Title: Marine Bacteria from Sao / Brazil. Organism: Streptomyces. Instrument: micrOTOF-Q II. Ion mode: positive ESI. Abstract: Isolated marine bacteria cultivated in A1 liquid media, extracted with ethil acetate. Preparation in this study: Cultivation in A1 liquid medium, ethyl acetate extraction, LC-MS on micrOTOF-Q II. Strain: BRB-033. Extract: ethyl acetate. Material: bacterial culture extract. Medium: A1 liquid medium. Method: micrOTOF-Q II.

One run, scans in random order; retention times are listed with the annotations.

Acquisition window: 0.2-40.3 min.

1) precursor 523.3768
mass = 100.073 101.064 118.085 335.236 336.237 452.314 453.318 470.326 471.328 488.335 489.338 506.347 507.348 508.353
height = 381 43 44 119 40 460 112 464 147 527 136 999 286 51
assignment = - - [C5H12NO2+] - - [C29H42NO3+ loss of H9NO3] - [C29H44NO4+ loss of 2 H2O + NH3] - [C29H46NO5+ loss of H2O + NH3] - [C29H48NO6+ loss of NH3] - -
Ion C29H51N2O6+, likely [M+NH4]+ of C29H47NO6; structure open. Likely class: Steroids and steroid derivatives. (p = 0.94). Elutes at 14.9 min.

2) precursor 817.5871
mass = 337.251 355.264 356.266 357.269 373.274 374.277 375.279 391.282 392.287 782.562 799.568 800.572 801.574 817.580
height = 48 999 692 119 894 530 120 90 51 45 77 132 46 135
assignment = [C24H33O+] [C24H35O2+] - - [C24H37O3+] - - [C24H39O4+] - - [C48H79O9+ loss of H2O] - - [C48H81O10+ (precursor)]
Composition C48H81O10+; not identified further. Likely class: Steroids and steroid derivatives. (p = 1.00). Elutes at 16.5 min.

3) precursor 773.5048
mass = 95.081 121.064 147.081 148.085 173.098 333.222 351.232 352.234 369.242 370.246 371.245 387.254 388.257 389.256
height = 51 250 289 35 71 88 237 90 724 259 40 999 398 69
assignment = - [C8H9O+] [C10H11O+] - - - [C24H31O2+] - - - - [C24H35O4+] - -
Composition C48H69O8+; not identified further. Likely class: Steroids and steroid derivatives. (p = 0.93). Elutes at 16.9 min.

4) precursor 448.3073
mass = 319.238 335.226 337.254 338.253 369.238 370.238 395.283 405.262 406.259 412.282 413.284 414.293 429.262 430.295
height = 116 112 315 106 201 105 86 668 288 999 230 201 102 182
assignment = [C24H31+] - [C24H33O+] - [C24H33O3+ loss of C2H9NO2] [C23H32NO3+ loss of C3H10O2] - [C24H37O5+ loss of C2H5N] [C23H36NO5+ loss of C3H6] [C26H38NO3+ loss of 2 H2O] - - - [C26H40NO4+ loss of H2O]
glycocholic acid, CC(CCC(=O)NCC(=O)O)C1CCC2C3C(O)CC4CC(O)CCC4(C)C3CC(O)C12C or a close isomer (C26H43NO6, [M+H-H2O]+). Likely class: Steroids and steroid derivatives. (p = 0.93). Elutes at 14.4 min.
Chance of each structure for C26H43NO6 [M+H-H2O]+: glycocholic acid, CC(CCC(=O)NCC(=O)O)C1CCC2C3C(O)CC4CC(O)CCC4(C)C3CC(O)C12C: 44%; CC(CCC(=O)NCC(=O)O)C1CCC2C3CC(O)C4CC(O)CCC4(C)C3CC(O)C12C: 8%; something else: 48%

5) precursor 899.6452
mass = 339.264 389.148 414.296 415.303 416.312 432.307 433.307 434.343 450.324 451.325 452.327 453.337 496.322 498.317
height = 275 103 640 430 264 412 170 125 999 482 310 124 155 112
assignment = - - [C26H40NO3+] [C23H43O6+] [C26H42NO3+] [C26H42NO4+] - - - - - - [C27H46NO7+] [C30H44NO5+]
Composition C52H87N2O10+; not identified further. (p = 1.00). Elutes at 15.4 min.

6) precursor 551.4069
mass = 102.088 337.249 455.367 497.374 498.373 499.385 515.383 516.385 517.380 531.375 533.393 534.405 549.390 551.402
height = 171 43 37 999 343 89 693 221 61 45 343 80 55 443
assignment = - [C19H33N2O3+] - [C31H49N2O3+ loss of 3 H2O] [C28H52NO6+ loss of C3H3N] - [C31H51N2O4+ loss of 2 H2O] - - - [C31H53N2O5+ loss of H2O] - - [C31H55N2O6+ (precursor)]
Ion C31H55N2O6+, likely [M+H]+ of C31H54N2O6; structure open. Likely class: Steroids and steroid derivatives. (p = 0.85). Elutes at 15.1 min.
Chance of each structure for C31H54N2O6 [M+H]+: Murecholamide, CC(=O)N(O)CCCCCNC(=O)CCC(C)C1CCC2C3C(O)CC4CC(O)CCC4(C)C3CC(O)C12C: 49%; something else: 51%

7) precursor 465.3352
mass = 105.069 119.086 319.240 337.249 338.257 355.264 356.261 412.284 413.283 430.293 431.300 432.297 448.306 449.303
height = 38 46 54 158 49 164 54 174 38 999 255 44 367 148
assignment = - [C9H11+] [C24H31+] - - [C24H35O2+] [C23H34NO2+] [C26H38NO3+ loss of 2 H2O + NH3] - [C26H40NO4+ loss of H2O + NH3] - - [C26H42NO5+ loss of NH3] [C25H41N2O5+ loss of CH4]
Ion C26H45N2O5+, likely [M+NH4]+ of C26H41NO5; structure open. Likely class: Steroids and steroid derivatives. (p = 0.96). Elutes at 15.4 min.

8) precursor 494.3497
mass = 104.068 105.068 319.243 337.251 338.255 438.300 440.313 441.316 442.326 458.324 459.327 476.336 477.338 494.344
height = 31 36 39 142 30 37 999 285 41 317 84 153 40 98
assignment = - - - - - - [C28H42NO3+ loss of 3 H2O] - - [C28H44NO4+ loss of 2 H2O] - [C28H46NO5+ loss of H2O] - [C28H48NO6+ (precursor)]
Ion C28H48NO6+, likely [M+H]+ of C28H47NO6; structure open. Likely class: Steroids and steroid derivatives. (p = 0.97). Elutes at 14.6 min.
Chance of each structure for C28H47NO6 [M+H]+: CCOC(=O)CNC(=O)CCC(C)C1CCC2C3C(O)CC4CC(O)CCC4(C)C3CC(O)C12C: 21%; something else: 79%

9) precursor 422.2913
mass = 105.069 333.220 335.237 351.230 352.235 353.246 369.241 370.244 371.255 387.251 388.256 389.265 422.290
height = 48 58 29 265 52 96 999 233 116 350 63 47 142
assignment = [C8H9+] [C24H29O+ loss of H11NO4] - [C24H31O2+ loss of H9NO3] - - [C24H33O3+ loss of 2 H2O + NH3] - - [C24H35O4+ loss of H2O + NH3] - - [C24H40NO5+ (precursor)]
Ion C24H40NO5+, likely [M+NH4]+ of C24H36O5; structure open. Likely class: Steroids and steroid derivatives. (p = 0.98). Elutes at 15.2 min.
Chance of each structure for C24H36O5 [M+NH4]+: 3a-7,12-diketo-cholanic-acid, CC(CCC(=O)O)C1CCC2C3C(=O)CC4CC(O)CCC4(C)C3CC(=O)C12C: 15%; 3alpha,12alpha-Dihydroxy-6-oxo-5beta-chol-7-en-24-oic Acid, CC(CCC(=O)O)C1CCC2C3=CC(=O)C4CC(O)CCC4(C)C3CC(O)C21C: 6%; 6,7-diketolithocholic acid, CC(CCC(=O)O)C1CCC2C3C(=O)C(=O)C4CC(O)CCC4(C)C3CCC12C: 5%; something else: 74%

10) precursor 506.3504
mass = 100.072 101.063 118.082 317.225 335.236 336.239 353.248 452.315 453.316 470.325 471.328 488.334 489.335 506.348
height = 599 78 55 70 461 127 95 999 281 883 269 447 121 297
assignment = - - - - - - - [C29H42NO3+ loss of 3 H2O] - [C29H44NO4+ loss of 2 H2O] - [C29H46NO5+ loss of H2O] - [C29H48NO6+ (precursor)]
Ion C29H48NO6+, likely [M+H]+ of C29H47NO6; structure open. Likely class: Steroids and steroid derivatives. (p = 0.96). Elutes at 14.9 min.

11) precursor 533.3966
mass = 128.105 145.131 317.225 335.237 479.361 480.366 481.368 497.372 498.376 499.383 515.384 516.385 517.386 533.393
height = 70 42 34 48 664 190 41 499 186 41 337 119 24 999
assignment = [C7H14NO+] - - - [C31H47N2O2+ loss of 3 H2O] - - [C31H49N2O3+ loss of 2 H2O] - - [C31H51N2O4+ loss of H2O] - - [C31H53N2O5+ (precursor)]
Ion C31H53N2O5+, likely [M+H]+ of C31H52N2O5; structure open. Likely class: Steroids and steroid derivatives. (p = 0.92). Elutes at 14.7 min.
Chance of each structure for C31H52N2O5 [M+H]+: CC(=O)NCCCCCNC(=O)CCC(C)C1CCC2C3C(=O)CC4CC(O)CCC4(C)C3CC(O)C12C (in silico): 19%; something else: 81%

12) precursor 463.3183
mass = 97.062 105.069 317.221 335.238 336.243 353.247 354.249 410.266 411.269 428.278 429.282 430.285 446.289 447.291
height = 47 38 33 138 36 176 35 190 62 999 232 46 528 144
assignment = - - - [C24H31O+] - [C24H33O2+] - [C26H36NO3+ loss of 2 H2O + NH3] - [C26H38NO4+ loss of H2O + NH3] - - [C26H40NO5+ loss of NH3] -
Ion C26H43N2O5+, likely [M+NH4]+ of C26H39NO5; structure open. Likely class: Steroids and steroid derivatives. (p = 0.98). Elutes at 14.9 min.

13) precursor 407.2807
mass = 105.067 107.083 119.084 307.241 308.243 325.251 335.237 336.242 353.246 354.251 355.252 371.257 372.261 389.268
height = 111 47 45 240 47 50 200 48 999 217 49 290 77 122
assignment = - [C8H11+] [C9H11+] [C23H31+] - [C23H33O+ loss of CH6O4] [C24H31O+ loss of H8O4] - [C24H33O2+ loss of 3 H2O] - - [C24H35O3+ loss of 2 H2O] - [C24H37O4+ loss of H2O]
Composition C24H39O5+; not identified further. Likely class: Steroids and steroid derivatives. (p = 1.00). Elutes at 15.1 min.

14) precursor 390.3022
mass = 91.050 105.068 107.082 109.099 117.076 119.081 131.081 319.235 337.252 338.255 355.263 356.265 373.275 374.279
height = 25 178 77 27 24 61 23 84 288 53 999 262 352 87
assignment = - [C8H9+] - - - - - - [C24H33O+ loss of 2 H2O + NH3] - [C24H35O2+ loss of H2O + NH3] - [C24H37O3+ loss of NH3] -
Composition C24H40NO3+; not identified further. Likely class: Steroids and steroid derivatives. (p = 0.99). Elutes at 14.5 min.

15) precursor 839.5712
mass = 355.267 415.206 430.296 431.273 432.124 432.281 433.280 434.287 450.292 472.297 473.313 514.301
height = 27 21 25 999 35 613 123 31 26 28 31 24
Composition C48H80NaO10+; not identified further. Likely class: Steroids and steroid derivatives. (p = 1.00). Elutes at 14.6 min.
Chance of each structure for C24H40O5 [2M+Na]+: cholic acid, CC(CCC(=O)O)C1CCC2C3C(O)CC4CC(O)CCC4(C)C3CC(O)C12C: 30%; Muricholic acid, CC(CCC(=O)O)C1CCC2C3C(O)C(O)C4CC(O)CCC4(C)C3CCC12C: 7%; something else: 63%

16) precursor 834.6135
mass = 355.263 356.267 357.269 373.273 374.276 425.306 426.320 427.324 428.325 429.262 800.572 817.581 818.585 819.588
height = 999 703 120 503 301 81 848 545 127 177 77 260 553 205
assignment = [C24H35O2+] - - [C24H37O3+] - - [C24H44NO5+] - - [C26H37O5+] [C47H78NO9+ loss of CH6O] [C48H81O10+ loss of NH3] - -
Composition C48H84NO10+; not identified further. Likely class: Steroids and steroid derivatives. (p = 0.97). Elutes at 16.5 min.

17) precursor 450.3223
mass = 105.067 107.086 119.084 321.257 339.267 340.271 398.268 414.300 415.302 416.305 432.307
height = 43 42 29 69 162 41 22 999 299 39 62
assignment = - [C8H11+] - [C24H33+] [C24H35O+] - - [C26H40NO3+ loss of 2 H2O] - - [C26H42NO4+ loss of H2O]
Composition C26H44NO5+; not identified further. Likely class: Steroids and steroid derivatives. (p = 1.00). Elutes at 16.8 min.

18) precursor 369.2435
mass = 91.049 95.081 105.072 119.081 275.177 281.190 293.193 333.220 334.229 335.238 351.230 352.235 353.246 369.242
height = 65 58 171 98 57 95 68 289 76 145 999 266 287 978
assignment = - - - - [C21H23+ loss of C3H10O3] [C20H25O+ loss of C4H8O2] - [C24H29O+ loss of 2 H2O] - - [C24H31O2+ loss of H2O] - - [C24H33O3+ (precursor)]
Composition C24H33O3+; not identified further. (p = 0.92). Elutes at 15.2 min.

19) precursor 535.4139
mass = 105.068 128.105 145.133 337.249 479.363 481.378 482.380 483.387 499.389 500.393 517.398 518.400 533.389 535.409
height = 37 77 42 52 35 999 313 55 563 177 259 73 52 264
assignment = - [C7H14NO+] [C7H17N2O+] [C19H33N2O3+] - [C31H49N2O2+ loss of 3 H2O] - - [C31H51N2O3+ loss of 2 H2O] - [C31H53N2O4+ loss of H2O] - - [C31H55N2O5+ (precursor)]
Ion C31H55N2O5+, likely [M+H]+ of C31H54N2O5; structure open. Likely class: Steroids and steroid derivatives. (p = 0.98). Elutes at 14.8 min.
Chance of each structure for C31H54N2O5 [M+H]+: N-acetyl-cadaverine-CA, CC(=O)NCCCCCNC(=O)CCC(C)C1CCC2C3C(O)CC4CC(O)CCC4(C)C3CC(O)C12C (in silico): 10%; CC(=O)NCCCCCNC(=O)CCC(C)C1CCC2C3C(O)C(O)C4CC(O)CCC4(C)C3CCC12C (in silico): 4%; something else: 86%

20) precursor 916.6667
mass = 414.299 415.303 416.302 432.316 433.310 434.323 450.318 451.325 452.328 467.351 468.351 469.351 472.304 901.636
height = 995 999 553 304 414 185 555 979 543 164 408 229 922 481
assignment = [C26H40NO3+] [C23H43O6+] - - - - - - - - - - - -
Composition C52H90N3O10+; not identified further. This ion alone may not settle the call. (p = 0.94). Elutes at 16.8 min.

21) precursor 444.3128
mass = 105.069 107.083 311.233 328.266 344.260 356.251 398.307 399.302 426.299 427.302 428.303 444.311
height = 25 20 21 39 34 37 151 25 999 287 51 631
assignment = - - - - - - [C26H40NO2+ loss of CH2O2] - [C27H40NO3+ loss of H2O] - - [C27H42NO4+ (precursor)]
Composition C27H42NO4+; not identified further. (p = 0.99). Elutes at 15.9 min.

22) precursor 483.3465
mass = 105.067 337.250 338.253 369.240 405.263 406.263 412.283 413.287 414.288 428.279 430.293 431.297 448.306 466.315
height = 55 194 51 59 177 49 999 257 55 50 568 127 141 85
assignment = - - - - [C24H37O5+ loss of C2H10N2O] - [C26H38NO3+ loss of H9NO3] - - - [C26H40NO4+ loss of 2 H2O + NH3] - [C26H42NO5+ loss of H2O + NH3] [C26H44NO6+ loss of NH3]
glycocholic acid, CC(CCC(=O)NCC(=O)O)C1CCC2C3C(O)CC4CC(O)CCC4(C)C3CC(O)C12C or a close isomer (C26H43NO6, [M+NH4]+). Likely class: Steroids and steroid derivatives. (p = 0.98). Elutes at 14.4 min.
Chance of each structure for C26H43NO6 [M+NH4]+: glycocholic acid, CC(CCC(=O)NCC(=O)O)C1CCC2C3C(O)CC4CC(O)CCC4(C)C3CC(O)C12C: 35%; CC(CCC(=O)NCC(=O)O)C1CCC2C3(O)CCC4CC(O)CCC4(C)C3CC(O)C12C: 15%; glycohyocholic acid, CC(CCC(=O)NCC(=O)O)C1CCC2C3C(O)C(O)C4CC(O)CCC4(C)C3CCC12C: 13%; CC(CCC(=O)NCC(=O)O)C1CCC2C3CC(O)C4CC(O)CCC4(C)C3CC(O)C12C: 12%; something else: 25%

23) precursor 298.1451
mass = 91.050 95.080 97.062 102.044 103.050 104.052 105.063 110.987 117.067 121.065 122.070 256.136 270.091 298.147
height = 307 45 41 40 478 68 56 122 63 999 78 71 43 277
assignment = - - - - - - - - - [C8H9O+] - - - -
Composition C18H20NO3+; not identified further. (p = 0.93). Elutes at 15.9 min.

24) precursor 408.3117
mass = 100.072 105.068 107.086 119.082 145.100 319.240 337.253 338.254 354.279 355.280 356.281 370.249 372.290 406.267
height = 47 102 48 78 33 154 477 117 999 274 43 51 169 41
assignment = - [C8H9+] [C8H11+] - - [C24H31+ loss of H11NO4] [C24H33O+ loss of H9NO3] - [C24H36NO+ loss of 3 H2O] - - - [C24H38NO2+ loss of 2 H2O] -
Ion C24H42NO4+, likely [M+H]+ of C24H41NO4; structure open. Likely class: Steroids and steroid derivatives. (p = 0.98). Elutes at 14.4 min.
Chance of each structure for C24H41NO4 [M+H]+: CC(CCC(N)=O)C1CCC2C3C(O)CC4CC(O)CCC4(C)C3CC(O)C12C: 20%; CC(CCC(N)=O)C1CCC2C3C(O)C(O)C4CC(O)CCC4(C)C3CCC12C (in silico): 3%; something else: 77%

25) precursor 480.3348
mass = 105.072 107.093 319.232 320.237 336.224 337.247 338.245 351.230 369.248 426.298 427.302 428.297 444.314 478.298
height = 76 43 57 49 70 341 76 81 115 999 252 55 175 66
assignment = - - - - - - - [C24H31O2+] - [C27H40NO3+ loss of 3 H2O] - [C23H42NO6+ loss of C4H4] - -
Ion C27H46NO6+, likely [M+H]+ of C27H45NO6; structure open. Likely class: Steroids and steroid derivatives. (p = 0.91). Elutes at 15.2 min.

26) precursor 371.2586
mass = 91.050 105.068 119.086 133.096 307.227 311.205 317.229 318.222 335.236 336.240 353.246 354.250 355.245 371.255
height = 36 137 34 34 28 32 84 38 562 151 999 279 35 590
assignment = - [C8H9+] - - - - - - [C24H31O+ loss of 2 H2O] - [C24H33O2+ loss of H2O] - - [C24H35O3+ (precursor)]
Composition C24H35O3+; not identified further. Likely class: Steroids and steroid derivatives. Possibly formed in the source. (p = 0.99). Elutes at 15.1 min.

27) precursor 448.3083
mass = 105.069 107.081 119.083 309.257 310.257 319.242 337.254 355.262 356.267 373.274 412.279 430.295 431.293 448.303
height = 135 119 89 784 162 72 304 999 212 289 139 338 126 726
assignment = [C8H9+] - [C9H11+] [C23H33+] - [C24H31+] [C24H33O+] [C24H35O2+ loss of C2H7NO3] - [C24H37O3+ loss of C2H5NO2] [C26H38NO3+ loss of 2 H2O] [C26H40NO4+ loss of H2O] - [C26H42NO5+ (precursor)]
Ion C26H42NO5+, likely [M+H]+ of C26H41NO5; structure open. (p = 0.93). Elutes at 15.8 min.
Chance of each structure for C26H41NO5 [M+H]+: CC(CCC(=O)NCC(=O)O)C1CCC2C3CCC4CC(O)CCC4(C)C3CC(=O)C12C (in silico): 15%; 7-oxo-glycolithocholate, CC(CCC(=O)NCC(=O)O)C1CCC2C3C(=O)CC4CC(O)CCC4(C)C3CCC12C: 3%; something else: 82%
